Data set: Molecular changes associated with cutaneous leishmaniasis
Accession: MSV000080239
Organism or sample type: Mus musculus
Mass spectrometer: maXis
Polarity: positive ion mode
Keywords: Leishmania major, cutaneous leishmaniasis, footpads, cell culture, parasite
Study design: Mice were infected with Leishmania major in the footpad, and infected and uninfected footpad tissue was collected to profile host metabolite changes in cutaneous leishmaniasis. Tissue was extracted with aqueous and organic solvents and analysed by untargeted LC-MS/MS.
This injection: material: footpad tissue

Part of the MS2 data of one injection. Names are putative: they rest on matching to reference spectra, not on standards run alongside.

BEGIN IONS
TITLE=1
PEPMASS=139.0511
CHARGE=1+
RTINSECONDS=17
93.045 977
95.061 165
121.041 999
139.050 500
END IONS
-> Urocanic acid, C6H6N2O2, [M+H]+, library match (level 2). SMILES OC(=O)C=Cc1c[nH]cn1.
Peaks: 93.045 = C5H5N2+ loss of CH2O2; 95.061 = C5H7N2+ loss of CO2; 121.041 = C6H5N2O+ loss of H2O; 139.050 = C6H7N2O2+ (precursor)

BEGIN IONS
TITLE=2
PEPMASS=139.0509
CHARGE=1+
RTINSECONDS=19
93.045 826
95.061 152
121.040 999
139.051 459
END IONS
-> Putatively Urocanic acid (C6H6N2O2, [M+H]+): O=C(O)C=Cc1c[nH]cn1.
Peaks: 93.045 = C5H5N2+ loss of CH2O2; 95.061 = C5H7N2+ loss of CO2; 121.040 = C6H5N2O+ loss of H2O; 139.051 = C6H7N2O2+ (precursor)

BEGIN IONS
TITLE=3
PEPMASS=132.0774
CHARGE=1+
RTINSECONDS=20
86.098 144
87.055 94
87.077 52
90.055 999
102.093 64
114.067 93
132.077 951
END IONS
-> C4H9N3O2, seen as [M+H]+. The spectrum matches Creatine, CN(CC(=O)O)C(=N)N (MSI level 2). A positional isomer or stereoisomer could give the same spectrum.
Peaks: 87.055 = C3H7N2O+ loss of CH3NO; 90.055 = C3H8NO2+ loss of CH2N2; 114.067 = C4H8N3O+ loss of H2O; 132.077 = C4H10N3O2+ (precursor)

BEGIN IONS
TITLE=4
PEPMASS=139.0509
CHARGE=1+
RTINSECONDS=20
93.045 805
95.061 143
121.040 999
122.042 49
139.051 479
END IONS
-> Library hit: Urocanic acid; C6H6N2O2; [M+H]+; O=C(O)C=Cc1c[nH]cn1.
Peaks: 93.045 = C5H5N2+ loss of CH2O2; 95.061 = C5H7N2+ loss of CO2; 121.040 = C6H5N2O+ loss of H2O; 139.051 = C6H7N2O2+ (precursor)

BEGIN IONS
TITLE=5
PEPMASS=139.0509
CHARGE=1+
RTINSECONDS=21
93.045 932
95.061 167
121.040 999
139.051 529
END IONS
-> Urocanic acid, C6H6N2O2, [M+H]+, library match (level 2). SMILES O=C(O)C=Cc1c[nH]cn1.
Peaks: 93.045 = C5H5N2+ loss of CH2O2; 95.061 = C5H7N2+ loss of CO2; 121.040 = C6H5N2O+ loss of H2O; 139.051 = C6H7N2O2+ (precursor)

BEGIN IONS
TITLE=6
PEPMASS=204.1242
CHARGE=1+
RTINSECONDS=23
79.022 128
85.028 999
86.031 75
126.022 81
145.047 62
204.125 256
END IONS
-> Ion formula C9H18NO4+; adduct and structure open. (p = 1.00).
Peaks: 85.028 = C4H5O2+; 204.125 = C9H18NO4+ (precursor)

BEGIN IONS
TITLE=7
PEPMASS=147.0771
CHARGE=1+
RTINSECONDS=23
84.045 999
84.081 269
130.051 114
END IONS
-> C5H10N2O3, seen as [M+H]+. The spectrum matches Glutamine, NC(=O)CCC(N)C(=O)O (MSI level 2).
Peaks: 84.045 = C4H6NO+ loss of CH5NO2; 130.051 = C5H8NO3+ loss of NH3

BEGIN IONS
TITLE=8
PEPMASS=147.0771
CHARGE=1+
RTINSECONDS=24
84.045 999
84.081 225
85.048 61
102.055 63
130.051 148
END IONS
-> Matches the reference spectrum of Glutamine. Formula C5H10N2O3, ion [M+H]+, structure NC(=O)CCC(N)C(=O)O.
Peaks: 84.045 = C4H6NO+ loss of CH5NO2; 102.055 = C4H8NO2+ loss of CH3NO; 130.051 = C5H8NO3+ loss of NH3

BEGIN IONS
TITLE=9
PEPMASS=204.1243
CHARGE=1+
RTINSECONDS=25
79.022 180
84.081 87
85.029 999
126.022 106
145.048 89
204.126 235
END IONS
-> Ion formula C9H18NO4+; adduct and structure open. (p = 1.00).
Peaks: 84.081 = C5H10N+; 85.029 = C4H5O2+; 145.048 = C6H9O4+ loss of C3H9N; 204.126 = C9H18NO4+ (precursor)

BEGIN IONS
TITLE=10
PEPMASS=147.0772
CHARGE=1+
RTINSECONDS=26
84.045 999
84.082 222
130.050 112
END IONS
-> Neutral formula C5H10N2O3 ([M+H]+); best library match Glutamine, SMILES NC(=O)CCC(N)C(=O)O.
Peaks: 84.045 = C4H6NO+ loss of CH5NO2; 130.050 = C5H8NO3+ loss of NH3

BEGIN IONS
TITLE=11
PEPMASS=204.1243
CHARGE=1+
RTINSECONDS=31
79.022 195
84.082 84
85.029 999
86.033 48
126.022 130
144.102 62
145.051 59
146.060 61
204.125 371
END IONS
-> Ion formula C9H18NO4+; adduct and structure open. (p = 1.00).
Peaks: 84.082 = C5H10N+; 85.029 = C4H5O2+; 144.102 = C7H14NO2+ loss of C2H4O2; 145.051 = C6H9O4+ loss of C3H9N; 204.125 = C9H18NO4+ (precursor)

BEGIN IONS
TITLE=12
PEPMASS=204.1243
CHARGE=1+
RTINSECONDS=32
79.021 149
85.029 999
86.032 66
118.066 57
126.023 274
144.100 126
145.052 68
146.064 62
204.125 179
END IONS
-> Ion formula C9H18NO4+; adduct and structure open. (p = 1.00).
Peaks: 85.029 = C4H5O2+; 118.066 = C8H8N+ loss of CH10O4; 144.100 = C7H14NO2+ loss of C2H4O2; 204.125 = C9H18NO4+ (precursor)

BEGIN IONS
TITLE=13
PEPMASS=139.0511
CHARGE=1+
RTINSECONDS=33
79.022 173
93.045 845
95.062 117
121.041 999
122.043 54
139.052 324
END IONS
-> C6H6N2O2, seen as [M+H]+. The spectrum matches Urocanic acid, [nH]1cnc(C=CC(=O)O)c1 (MSI level 2).
Peaks: 93.045 = C5H5N2+ loss of CH2O2; 95.062 = C5H7N2+ loss of CO2; 121.041 = C6H5N2O+ loss of H2O; 139.052 = C6H7N2O2+ (precursor)

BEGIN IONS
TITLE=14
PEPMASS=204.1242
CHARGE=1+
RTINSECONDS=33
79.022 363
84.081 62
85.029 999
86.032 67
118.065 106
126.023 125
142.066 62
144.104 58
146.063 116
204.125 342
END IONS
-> Ion formula C9H18NO4+; adduct and structure open. (p = 1.00).
Peaks: 84.081 = C5H10N+; 85.029 = C4H5O2+; 118.065 = C8H8N+ loss of CH10O4; 204.125 = C9H18NO4+ (precursor)

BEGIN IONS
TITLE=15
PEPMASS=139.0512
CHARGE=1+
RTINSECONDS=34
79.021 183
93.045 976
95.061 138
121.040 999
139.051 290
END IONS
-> Putatively Urocanic acid (C6H6N2O2, [M+H]+): O=C(O)C=Cc1c[nH]cn1.
Peaks: 93.045 = C5H5N2+ loss of CH2O2; 95.061 = C5H7N2+ loss of CO2; 121.040 = C6H5N2O+ loss of H2O; 139.051 = C6H7N2O2+ (precursor)

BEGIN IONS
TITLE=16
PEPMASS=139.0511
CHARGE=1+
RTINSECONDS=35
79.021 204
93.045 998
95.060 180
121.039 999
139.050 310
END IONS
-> Putatively Urocanic acid (C6H6N2O2, [M+H]+): O=C(O)C=Cc1c[nH]cn1.
Peaks: 93.045 = C5H5N2+ loss of CH2O2; 95.060 = C5H7N2+ loss of CO2; 121.039 = C6H5N2O+ loss of H2O; 139.050 = C6H7N2O2+ (precursor)

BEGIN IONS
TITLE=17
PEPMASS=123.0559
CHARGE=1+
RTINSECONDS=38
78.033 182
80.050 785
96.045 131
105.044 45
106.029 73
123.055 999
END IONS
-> Best structure, with high confidence: Nicotinamide, NC(=O)c1cccnc1 (C6H6N2O, [M+H]+). (p = 0.90).
Candidates for C6H6N2O [M+H]+, with the chance of each: Nicotinamide, NC(=O)c1cccnc1: 0.90; other: 0.10
Peaks: 78.033 = C5H4N+ loss of CH3NO; 80.050 = C5H6N+ loss of HNCO; 96.045 = C5H6NO+ loss of HCN; 105.044 = C6H5N2+ loss of H2O; 106.029 = C6H4NO+ loss of NH3; 123.055 = C6H7N2O+ (precursor)

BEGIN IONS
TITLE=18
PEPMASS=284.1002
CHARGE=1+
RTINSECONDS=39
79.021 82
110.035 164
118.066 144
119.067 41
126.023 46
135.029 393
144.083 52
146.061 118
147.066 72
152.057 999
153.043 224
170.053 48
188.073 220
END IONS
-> C10H14N5O5+; most likely C10H13N5O5 as [M+H]+. No structure assigned. (p = 0.90).
Candidates for C10H13N5O5 [M+H]+, with the chance of each: Guanosine, Nc1nc2c(ncn2C2OC(CO)C(O)C2O)c(=O)[nH]1: 0.39; other: 0.61
Peaks: 110.035 = C4H4N3O+; 118.066 = C8H8N+; 152.057 = C5H6N5O+

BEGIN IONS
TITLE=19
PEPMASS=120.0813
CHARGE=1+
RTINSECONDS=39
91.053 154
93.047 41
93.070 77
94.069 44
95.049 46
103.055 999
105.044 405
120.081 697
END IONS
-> Ion formula C8H10N+; adduct and structure open. (p = 1.00).
Peaks: 91.053 = C7H7+ loss of CH3N; 93.070 = C7H9+ loss of HCN; 103.055 = C8H7+ loss of NH3; 120.081 = C8H10N+ (precursor)

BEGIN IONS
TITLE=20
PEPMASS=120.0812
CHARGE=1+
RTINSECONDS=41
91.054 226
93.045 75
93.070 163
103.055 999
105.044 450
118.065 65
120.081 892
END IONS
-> Ion formula C8H10N+; adduct and structure open. (p = 1.00).
Peaks: 91.054 = C7H7+ loss of CH3N; 93.070 = C7H9+ loss of HCN; 103.055 = C8H7+ loss of NH3; 120.081 = C8H10N+ (precursor)

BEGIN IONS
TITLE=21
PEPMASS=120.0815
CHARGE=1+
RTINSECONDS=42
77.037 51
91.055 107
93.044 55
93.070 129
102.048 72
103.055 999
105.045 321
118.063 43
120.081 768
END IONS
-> Ion formula C8H10N+; adduct and structure open. (p = 1.00).
Peaks: 77.037 = C6H5+ loss of C2H5N; 91.055 = C7H7+ loss of CH3N; 93.070 = C7H9+ loss of HCN; 103.055 = C8H7+ loss of NH3; 120.081 = C8H10N+ (precursor)

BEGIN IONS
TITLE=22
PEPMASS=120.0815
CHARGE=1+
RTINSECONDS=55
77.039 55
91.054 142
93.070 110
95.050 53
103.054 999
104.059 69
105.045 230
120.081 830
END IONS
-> Ion formula C8H10N+; adduct and structure open. (p = 1.00).
Peaks: 77.039 = C6H5+ loss of C2H5N; 91.054 = C7H7+ loss of CH3N; 93.070 = C7H9+ loss of HCN; 103.054 = C8H7+ loss of NH3; 120.081 = C8H10N+ (precursor)

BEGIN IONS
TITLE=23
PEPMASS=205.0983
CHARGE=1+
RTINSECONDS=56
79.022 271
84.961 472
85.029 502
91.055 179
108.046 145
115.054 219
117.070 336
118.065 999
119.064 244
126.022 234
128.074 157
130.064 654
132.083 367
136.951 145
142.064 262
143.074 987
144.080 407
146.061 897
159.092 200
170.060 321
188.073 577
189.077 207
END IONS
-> Ion formula C11H13N2O2+; adduct and structure open. (p = 0.92).
Candidates for C11H12N2O2 [M+H]+, with the chance of each: Tryptophan, NC(Cc1c[nH]c2ccccc12)C(=O)O: 0.21; other: 0.79
Peaks: 85.029 = C4H5O2+; 91.055 = C7H7+; 108.046 = C6H6NO+ loss of C5H7NO; 115.054 = C9H7+ loss of C2H6N2O2; 117.070 = C9H9+ loss of C2H4N2O2; 118.065 = C8H8N+ loss of C3H5NO2; 130.064 = C9H8N+ loss of C2H5NO2; 142.064 = C10H8N+ loss of CH5NO2; 146.061 = C9H8NO+ loss of C2H5NO; 159.092 = C10H11N2+ loss of CH2O2; 170.060 = C11H8NO+ loss of H2O + NH3; 188.073 = C11H10NO2+ loss of NH3

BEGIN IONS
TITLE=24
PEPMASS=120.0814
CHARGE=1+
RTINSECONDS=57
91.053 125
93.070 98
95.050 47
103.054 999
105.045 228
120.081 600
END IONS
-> Ion formula C8H10N+; adduct and structure open. (p = 1.00).
Peaks: 91.053 = C7H7+ loss of CH3N; 93.070 = C7H9+ loss of HCN; 103.054 = C8H7+ loss of NH3; 120.081 = C8H10N+ (precursor)

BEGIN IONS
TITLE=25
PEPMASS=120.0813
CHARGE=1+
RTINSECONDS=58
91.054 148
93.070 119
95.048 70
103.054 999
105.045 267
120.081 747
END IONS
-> Ion formula C8H10N+; adduct and structure open. (p = 1.00).
Peaks: 91.054 = C7H7+ loss of CH3N; 93.070 = C7H9+ loss of HCN; 103.054 = C8H7+ loss of NH3; 120.081 = C8H10N+ (precursor)
